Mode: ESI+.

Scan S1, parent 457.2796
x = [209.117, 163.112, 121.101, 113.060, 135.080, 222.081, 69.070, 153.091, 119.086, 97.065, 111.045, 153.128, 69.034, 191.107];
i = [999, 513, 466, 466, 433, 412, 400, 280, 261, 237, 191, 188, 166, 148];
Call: The ion is C24H41O8+. Eluted at 347 s.
Peaks:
209.117 C12H17O3+
191.107 C12H15O2+
163.112 C11H15O+
153.128 C10H17O+
153.091 C9H13O2+
135.080 C9H11O+
121.101 C9H13+
119.086 C9H11+
113.060 C6H9O2+
111.045 C6H7O2+
97.065 C6H9O+
69.070 C5H9+
69.034 C4H5O+

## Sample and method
Listed for the study as a whole: Botrytis cinerea, Bacillus subtilis
MS platform: Q Exactive HF
Study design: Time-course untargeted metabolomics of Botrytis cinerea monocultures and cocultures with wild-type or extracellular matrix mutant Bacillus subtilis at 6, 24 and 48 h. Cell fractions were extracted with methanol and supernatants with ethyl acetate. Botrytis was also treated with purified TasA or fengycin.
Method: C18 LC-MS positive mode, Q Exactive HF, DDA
Title: Botrytis-Bacillus - Interaction
Accession: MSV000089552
